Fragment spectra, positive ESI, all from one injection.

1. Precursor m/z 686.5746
215.1798 2 C16H23+
295.2420 4 C22H31+
313.2534 12 C22H33O+
337.2749 3 C21H37O3+
339.2908 44 C21H39O3+
387.2909 32 C25H39O3+
389.3045 3 C25H41O3+
440.2078 3
441.2107 2
495.2657 5
496.2731 7
497.2748 9
551.3285 2
552.3358 4
553.3344 10
608.3972 3
609.3973 12
651.5367 21 C43H71O4+ loss of H2O + NH3
665.4671 23
665.5128 14
669.5469 55 C43H73O5+ loss of NH3
686.5733 100 C43H76NO5+ (precursor)
Interpretation: [M+NH4]+ of DG 18:1_22:5, C43H72O5 (rule-based lipid annotation). RT = 7.6 min

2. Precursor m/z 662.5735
171.1163 2
189.1635 2
203.1795 10 C15H23+
259.2429 2
269.2273 15 C20H29+
287.2380 25 C20H31O+
341.3059 100 C21H41O3+
361.2755 29 C23H37O3+
627.5379 26 C41H71O4+ loss of H2O + NH3
645.5482 43 C41H73O5+ loss of NH3
657.5093 2
659.5078 4
662.5746 54 C41H76NO5+ (precursor)
Interpretation: Fragments are those of a diacylglycerol. Mass fits DG 18:0_20:4, C41H72O5, as [M+NH4]+. RT = 8.0 min

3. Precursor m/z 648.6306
252.2696 6 C17H34N+
264.2690 28 C18H34N+
282.2815 4
289.2532 2 C20H33O+
290.2564 2
313.2745 2 C19H37O3+
325.2765 1
327.2905 6 C20H39O3+
339.2918 6
341.3072 6 C21H41O3+
342.3100 4
353.3058 2 C22H41O3+
363.2915 3
364.2952 3
384.3875 1
591.5363 38
609.5483 2
618.6204 7 C41H80NO2+ loss of CH2O
626.5740 10
630.5621 8
630.6207 26 C42H80NO2+ loss of H2O
648.6316 100 C42H82NO3+ (precursor)
Interpretation: Lipid: Cer 18:1;O2/24:1 (C42H81NO3, [M+H]+). Double-bond positions are not determined. RT = 8.2 min

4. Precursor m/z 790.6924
263.2370 3 C18H31O+
491.4101 48 C31H55O4+
493.4258 54 C31H57O4+
517.4238 2
519.4418 28 C33H59O4+
545.4569 5 C35H61O4+
547.4734 8 C35H63O4+
549.4894 2
573.4890 21 C37H65O4+
575.5030 2
577.5184 2
601.5197 58 C39H69O4+
755.6577 1
773.6683 11 C49H89O6+ loss of NH3
788.1950 2
790.6930 100 C49H92NO6+ (precursor)
Interpretation: Level 3: TG 46:3 | C49H88O6 | [M+NH4]+. RT = 9.5 min

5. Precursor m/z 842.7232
261.2216 3 C18H29O+
263.2368 2
311.2584 1
317.2479 1
337.2747 2
496.4456 2
497.4456 2
519.4390 2
543.4416 5 C35H59O4+
545.4561 60 C35H61O4+
547.4723 33 C35H63O4+
571.4727 37 C37H63O4+
573.4883 23 C37H65O4+
597.4886 22 C39H65O4+
599.5038 34 C39H67O4+
601.5190 4 C39H69O4+
625.5174 1
807.6876 5 C53H91O5+ loss of H2O + NH3
821.6663 15
825.6985 37 C53H93O6+ loss of NH3
840.0570 3
842.7238 100 C53H96NO6+ (precursor)
Interpretation: Level 3: TG 50:5 | C53H92O6 | [M+NH4]+. RT = 9.7 min

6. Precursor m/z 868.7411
235.2057 3
261.2216 9 C18H29O+
263.2372 6 C18H31O+
311.2585 3
317.2482 3
335.2578 2
337.2740 8 C21H37O3+
497.4339 2
523.4557 3
569.4568 15 C37H61O4+
571.4699 100 C37H63O4+
573.4852 71
575.5006 4
595.4713 5 C39H63O4+
597.4857 73 C39H65O4+
599.5007 69
601.5180 10 C39H69O4+
833.7011 15 C55H93O5+ loss of H2O + NH3
847.6773 10
851.7100 85 C55H95O6+ loss of NH3
865.9913 7
868.7368 100 C55H98NO6+ (precursor)
Interpretation: [M+NH4]+ of TG 52:6, C55H94O6 (rule-based lipid annotation). RT = 9.8 min

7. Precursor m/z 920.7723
203.1799 10 C15H23+
263.2379 6 C18H31O+
269.2272 12 C20H29+
285.2222 4
287.2377 17 C20H31O+
337.2744 24 C21H37O3+
339.2905 4
549.4691 4
573.4893 10 C37H65O4+
597.4882 6 C39H65O4+
599.5024 100 C39H67O4+
601.5177 36 C39H69O4+
621.4902 16 C41H65O4+
623.5026 80 C41H67O4+
625.5206 12 C41H69O4+
647.5037 5 C43H67O4+
649.5212 5 C43H69O4+
885.7358 9 C59H97O5+ loss of H2O + NH3
903.7448 71 C59H99O6+ loss of NH3
911.7768 6
917.8615 7
920.7712 93 C59H102NO6+ (precursor)
Interpretation: Level 3: TG 56:8 | C59H98O6 | [M+NH4]+. RT = 9.9 min

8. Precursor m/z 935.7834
59.0630 6
293.2271 3
311.2398 6
313.2741 5 C19H37O3+
337.2737 2
547.4649 3
549.4893 100 C35H65O4+
573.4889 15 C37H65O4+
575.5067 32
595.4733 7 C39H63O4+
597.4890 8 C39H65O4+
599.5078 4
621.4896 35 C41H65O4+
623.5046 27 C41H67O4+
649.5181 7
877.7318 9 C57H97O6+ loss of C2H6N2
894.7557 39 C57H100NO6+ loss of C2H3N
935.7841 71 C59H103N2O6+ (precursor)
Interpretation: Composition C59H103N2O6+; not identified further. Another ion of the same compound would help confirm this. RT = 10.0 min

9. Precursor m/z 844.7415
203.1794 2
269.2268 3 C20H29+
285.2426 3 C17H33O3+
287.2378 5 C20H31O+
313.2741 4 C19H37O3+
521.4582 5 C33H61O4+
523.4721 59 C33H63O4+
543.4419 1
545.4570 4 C35H61O4+
547.4732 15 C35H63O4+
549.4883 13 C35H65O4+
551.5030 3 C35H67O4+
571.4730 21 C37H63O4+
573.4865 3 C37H65O4+
575.5040 15 C37H67O4+
577.5192 18 C37H69O4+
599.5035 14 C39H67O4+
603.5349 4 C39H71O4+
809.6990 1
827.7134 13 C53H95O6+ loss of NH3
842.0656 2
844.7384 100 C53H98NO6+ (precursor)
Interpretation: Level 3: TG 50:4 | C53H94O6 | [M+NH4]+. RT = 10.0 min

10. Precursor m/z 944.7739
203.1800 1
269.2271 1
311.2381 1
313.2748 3 C19H37O3+
599.5037 14 C39H67O4+
600.5074 1
623.5031 14 C41H67O4+
671.5028 4 C45H67O4+
927.7443 3 C61H99O6+ loss of NH3
938.8011 44
944.7691 100 C61H102NO6+ (precursor)
Interpretation: Lipid: TG 58:10 (C61H98O6, [M+NH4]+). RT = 10.1 min

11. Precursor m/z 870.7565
203.1796 3 C15H23+
269.2275 4 C20H29+
287.2383 7 C20H31O+
311.2594 3 C19H35O3+
313.2748 6 C19H37O3+
523.4727 3 C33H63O4+
549.4881 67 C35H65O4+
551.5043 17 C35H67O4+
571.4730 8 C37H63O4+
573.4883 8 C37H65O4+
575.5044 7 C37H67O4+
577.5189 3
597.4886 29 C39H65O4+
599.5047 17 C39H67O4+
601.5211 3 C39H69O4+
603.5355 8 C39H71O4+
625.5198 6 C41H69O4+
835.7186 2
851.7119 24
853.7306 23 C55H97O6+ loss of NH3
867.9976 3
870.7551 100 C55H100NO6+ (precursor)
Interpretation: Lipid: TG 52:5 (C55H96O6, [M+NH4]+). RT = 10.1 min

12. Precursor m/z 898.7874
203.1795 3
269.2270 3
287.2377 6 C20H31O+
313.2745 5 C19H37O3+
339.2903 4 C21H39O3+
551.5043 6 C35H67O4+
575.5047 16 C37H67O4+
577.5197 88 C37H69O4+
579.5350 3
597.4880 2
599.5045 18 C39H67O4+
601.5203 22 C39H69O4+
603.5375 4 C39H71O4+
625.5206 22 C41H69O4+
881.7622 17 C57H101O6+ loss of NH3
895.9453 2
898.7874 100 C57H104NO6+ (precursor)
Interpretation: Lipid: TG 54:5 (C57H100O6, [M+NH4]+). RT = 10.3 min

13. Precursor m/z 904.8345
59.0639 1
575.5032 2
577.5174 3 C37H69O4+
603.5344 45 C39H71O4+
604.5373 1
605.5496 38 C39H73O4+
607.5660 12 C39H75O4+
631.5659 4 C41H75O4+
887.8094 2 C57H107O6+ loss of NH3
895.8162 1
897.7909 28
901.9641 2
904.8318 100 C57H110NO6+ (precursor)
Interpretation: Lipid: TG 54:2 (C57H106O6, [M+NH4]+). RT = 10.9 min

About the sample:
Source: Rattus norvegicus
Preparation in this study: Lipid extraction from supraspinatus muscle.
Setting: right shoulder
Material: supraspinatus muscle
Health: rotator cuff tear
Time: 30 days after surgery
Title: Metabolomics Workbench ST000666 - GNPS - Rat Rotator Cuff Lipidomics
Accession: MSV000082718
